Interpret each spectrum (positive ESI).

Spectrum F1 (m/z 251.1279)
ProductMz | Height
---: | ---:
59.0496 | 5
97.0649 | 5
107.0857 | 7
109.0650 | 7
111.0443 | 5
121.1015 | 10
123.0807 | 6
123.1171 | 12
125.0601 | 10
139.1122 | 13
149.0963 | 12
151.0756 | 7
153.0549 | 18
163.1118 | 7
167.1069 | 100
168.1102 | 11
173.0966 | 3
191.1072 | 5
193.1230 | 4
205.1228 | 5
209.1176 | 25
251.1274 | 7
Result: The ion is C14H19O4+. (p = 1.00). Eluted at 156 s.
Peak formulas, by exact mass: 59.0496 C3H7O+ (loss of C11H12O3); 97.0649 C6H9O+ (loss of C8H10O3); 107.0857 C8H11+ (loss of C6H8O4); 109.0650 C7H9O+ (loss of C7H10O3); 111.0443 C6H7O2+ (loss of C8H12O2); 123.1171 C9H15+ (loss of C5H4O4); 125.0601 C7H9O2+ (loss of C7H10O2); 139.1122 C9H15O+ (loss of C5H4O3); 149.0963 C10H13O+ (loss of C4H6O3); 151.0756 C9H11O2+ (loss of C5H8O2); 153.0549 C8H9O3+ (loss of C6H10O); 163.1118 C11H15O+ (loss of C3H4O3); 167.1069 C10H15O2+ (loss of C4H4O2); 191.1072 C12H15O2+ (loss of C2H4O2); 205.1228 C13H17O2+ (loss of CH2O2); 209.1176 C12H17O3+ (loss of C2H2O); 251.1274 precursor

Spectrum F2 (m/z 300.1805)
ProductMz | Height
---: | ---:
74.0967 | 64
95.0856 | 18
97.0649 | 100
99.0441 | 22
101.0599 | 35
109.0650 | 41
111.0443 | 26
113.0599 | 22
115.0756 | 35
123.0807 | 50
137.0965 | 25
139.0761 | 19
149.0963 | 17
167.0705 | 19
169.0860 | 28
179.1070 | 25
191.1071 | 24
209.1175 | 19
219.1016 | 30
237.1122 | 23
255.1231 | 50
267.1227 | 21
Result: The ion is C15H26NO5+. (p = 0.98). Eluted at 161 s.
Peak formulas, by exact mass: 95.0856 C7H11+; 97.0649 C6H9O+; 99.0441 C5H7O2+; 101.0599 C5H9O2+ (loss of C10H17NO3); 109.0650 C7H9O+ (loss of C8H17NO4); 111.0443 C6H7O2+ (loss of C9H19NO3); 113.0599 C6H9O2+ (loss of C9H17NO3); 115.0756 C6H11O2+ (loss of C9H15NO3); 139.0761 C8H11O2+ (loss of C7H15NO3); 149.0963 C10H13O+ (loss of C5H13NO4); 167.0705 C9H11O3+ (loss of C6H15NO2); 169.0860 C9H13O3+ (loss of C6H13NO2); 179.1070 C11H15O2+ (loss of C4H11NO3); 191.1071 C12H15O2+ (loss of C3H11NO3); 209.1175 C12H17O3+ (loss of C3H9NO2); 219.1016 C13H15O3+ (loss of C2H11NO2); 237.1122 C13H17O4+ (loss of C2H9NO); 255.1231 C13H19O5+ (loss of C2H7N)

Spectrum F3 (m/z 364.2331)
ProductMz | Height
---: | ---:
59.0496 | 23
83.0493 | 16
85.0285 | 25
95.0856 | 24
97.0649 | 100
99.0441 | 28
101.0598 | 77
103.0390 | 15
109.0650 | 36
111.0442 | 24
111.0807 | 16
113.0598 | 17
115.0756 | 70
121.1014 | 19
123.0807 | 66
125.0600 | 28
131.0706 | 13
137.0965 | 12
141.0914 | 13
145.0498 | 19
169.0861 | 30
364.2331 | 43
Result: Ion C17H34NO7+, likely [M+NH4]+ of C17H30O7; structure open. (p = 0.90). Eluted at 161 s.
Peak formulas, by exact mass: 59.0496 C3H7O+; 83.0493 C5H7O+; 85.0285 C4H5O2+; 95.0856 C7H11+; 97.0649 C6H9O+; 99.0441 C5H7O2+; 101.0598 C5H9O2+; 103.0390 C4H7O3+; 109.0650 C7H9O+; 111.0442 C6H7O2+; 111.0807 C7H11O+; 113.0598 C6H9O2+; 115.0756 C6H11O2+; 125.0600 C7H9O2+; 131.0706 C6H11O3+; 141.0914 C8H13O2+; 145.0498 C6H9O4+; 169.0861 C9H13O3+ (loss of C8H21NO4); 364.2331 precursor

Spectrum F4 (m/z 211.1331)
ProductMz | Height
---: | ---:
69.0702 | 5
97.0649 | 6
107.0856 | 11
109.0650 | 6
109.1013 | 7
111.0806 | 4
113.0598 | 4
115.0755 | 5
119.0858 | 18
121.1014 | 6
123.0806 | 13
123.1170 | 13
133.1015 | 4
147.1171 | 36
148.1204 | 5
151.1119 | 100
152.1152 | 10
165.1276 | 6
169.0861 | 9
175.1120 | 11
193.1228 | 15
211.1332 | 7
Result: The ion is C12H19O3+. (p = 1.00). Eluted at 162 s.
Peak formulas, by exact mass: 69.0702 C5H9+ (loss of C7H10O3); 97.0649 C6H9O+ (loss of C6H10O2); 107.0856 C8H11+ (loss of C4H8O3); 109.0650 C7H9O+ (loss of C5H10O2); 109.1013 C8H13+ (loss of C4H6O3); 111.0806 C7H11O+ (loss of C5H8O2); 113.0598 C6H9O2+ (loss of C6H10O); 115.0755 C6H11O2+ (loss of C6H8O); 119.0858 C9H11+ (loss of C3H8O3); 123.1170 C9H15+ (loss of C3H4O3); 133.1015 C10H13+ (loss of C2H6O3); 147.1171 C11H15+ (loss of CH2O2 + H2O); 151.1119 C10H15O+ (loss of C2H4O2); 165.1276 C11H17O+ (loss of CH2O2); 169.0861 C9H13O3+ (loss of C3H6); 175.1120 C12H15O+ (loss of 2 H2O); 193.1228 C12H17O2+ (loss of H2O); 211.1332 precursor

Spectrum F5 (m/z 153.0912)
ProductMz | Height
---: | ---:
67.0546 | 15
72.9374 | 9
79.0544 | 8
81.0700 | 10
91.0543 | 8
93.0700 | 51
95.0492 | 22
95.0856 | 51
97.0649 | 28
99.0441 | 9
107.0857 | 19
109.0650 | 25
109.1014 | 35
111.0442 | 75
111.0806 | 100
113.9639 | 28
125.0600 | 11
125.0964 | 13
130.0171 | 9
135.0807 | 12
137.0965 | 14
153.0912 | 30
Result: The ion is C9H13O2+. (p = 0.99). Eluted at 159 s.
Peak formulas, by exact mass: 67.0546 C5H7+ (loss of C4H6O2); 79.0544 C6H7+ (loss of C3H6O2); 81.0700 C6H9+ (loss of C3H4O2); 91.0543 C7H7+ (loss of C2H6O2); 93.0700 C7H9+ (loss of C2H4O2); 95.0492 C6H7O+ (loss of C3H6O); 95.0856 C7H11+ (loss of C2H2O2); 97.0649 C6H9O+ (loss of C3H4O); 99.0441 C5H7O2+ (loss of C4H6); 107.0857 C8H11+ (loss of CH2O2); 109.0650 C7H9O+ (loss of C2H4O); 109.1014 C8H13+ (loss of CO2); 111.0442 C6H7O2+ (loss of C3H6); 111.0806 C7H11O+ (loss of C2H2O); 125.0600 C7H9O2+ (loss of C2H4); 125.0964 C8H13O+ (loss of CO); 135.0807 C9H11O+ (loss of H2O); 153.0912 precursor

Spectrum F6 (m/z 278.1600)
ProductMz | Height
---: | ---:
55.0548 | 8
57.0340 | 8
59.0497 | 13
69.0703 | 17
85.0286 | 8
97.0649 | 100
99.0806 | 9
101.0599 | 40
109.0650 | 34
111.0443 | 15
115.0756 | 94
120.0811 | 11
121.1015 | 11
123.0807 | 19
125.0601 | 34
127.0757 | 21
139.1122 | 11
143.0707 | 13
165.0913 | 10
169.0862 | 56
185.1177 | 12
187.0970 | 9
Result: The ion is C12H24NO6+. (p = 0.99). Eluted at 155 s.
Peak formulas, by exact mass: 55.0548 C4H7+; 57.0340 C3H5O+; 59.0497 C3H7O+; 69.0703 C5H9+; 85.0286 C4H5O2+ (loss of C8H19NO4); 97.0649 C6H9O+ (loss of C6H15NO5); 99.0806 C6H11O+ (loss of C6H13NO5); 101.0599 C5H9O2+ (loss of C7H15NO4); 109.0650 C7H9O+ (loss of C5H15NO5); 111.0443 C6H7O2+ (loss of C6H17NO4); 115.0756 C6H11O2+ (loss of C6H13NO4); 125.0601 C7H9O2+ (loss of C5H15NO4); 127.0757 C7H11O2+ (loss of C5H13NO4); 139.1122 C9H15O+ (loss of C3H9NO5); 143.0707 C7H11O3+ (loss of C5H13NO3); 165.0913 C10H13O2+ (loss of C2H11NO4); 169.0862 C9H13O3+ (loss of C3H11NO3); 185.1177 C10H17O3+ (loss of C2H7NO3); 187.0970 C9H15O4+ (loss of C3H9NO2)

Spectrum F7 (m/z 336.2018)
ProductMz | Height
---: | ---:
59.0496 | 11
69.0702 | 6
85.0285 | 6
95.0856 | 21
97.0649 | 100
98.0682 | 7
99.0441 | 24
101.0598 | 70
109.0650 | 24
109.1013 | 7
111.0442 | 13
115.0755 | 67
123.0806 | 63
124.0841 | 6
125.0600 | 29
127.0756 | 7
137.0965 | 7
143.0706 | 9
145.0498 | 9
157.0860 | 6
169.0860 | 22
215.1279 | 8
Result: Ion C15H30NO7+, likely [M+NH4]+ of C15H26O7; structure open. (p = 0.89). Eluted at 161 s.
Peak formulas, by exact mass: 59.0496 C3H7O+; 69.0702 C5H9+; 85.0285 C4H5O2+; 95.0856 C7H11+; 97.0649 C6H9O+; 99.0441 C5H7O2+; 101.0598 C5H9O2+; 109.0650 C7H9O+; 109.1013 C8H13+; 111.0442 C6H7O2+; 115.0755 C6H11O2+; 125.0600 C7H9O2+; 127.0756 C7H11O2+; 143.0706 C7H11O3+ (loss of C8H19NO4); 145.0498 C6H9O4+ (loss of C9H21NO3); 157.0860 C8H13O3+ (loss of C7H17NO4); 169.0860 C9H13O3+ (loss of C6H17NO4); 215.1279 C11H19O4+ (loss of C4H11NO3)

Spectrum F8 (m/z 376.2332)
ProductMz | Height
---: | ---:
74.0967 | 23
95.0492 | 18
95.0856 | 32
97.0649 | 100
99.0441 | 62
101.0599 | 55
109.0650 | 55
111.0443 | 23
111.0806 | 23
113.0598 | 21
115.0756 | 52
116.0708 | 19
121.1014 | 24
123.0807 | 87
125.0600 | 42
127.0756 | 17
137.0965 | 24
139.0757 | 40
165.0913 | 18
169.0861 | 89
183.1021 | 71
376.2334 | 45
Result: Best ion formula, uncertain: C18H34NO7+. (p = 0.61). Eluted at 158 s.
Peak formulas, by exact mass: 74.0967 C4H12N+; 95.0492 C6H7O+; 95.0856 C7H11+; 97.0649 C6H9O+; 99.0441 C5H7O2+; 101.0599 C5H9O2+; 109.0650 C7H9O+; 111.0443 C6H7O2+; 111.0806 C7H11O+; 113.0598 C6H9O2+; 115.0756 C6H11O2+; 116.0708 C5H10NO2+; 125.0600 C7H9O2+; 127.0756 C7H11O2+; 139.0757 C8H11O2+; 165.0913 C10H13O2+; 169.0861 C9H13O3+; 183.1021 C10H15O3+ (loss of C8H19NO4); 376.2334 precursor

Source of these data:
Organism or sample type: Mus musculus
Instrument: Q Exactive
Treatment: mono-colonized with Bacteroides uniformis
Material: feces
Study: Mono-Colonized GF Reporter Mice
Repository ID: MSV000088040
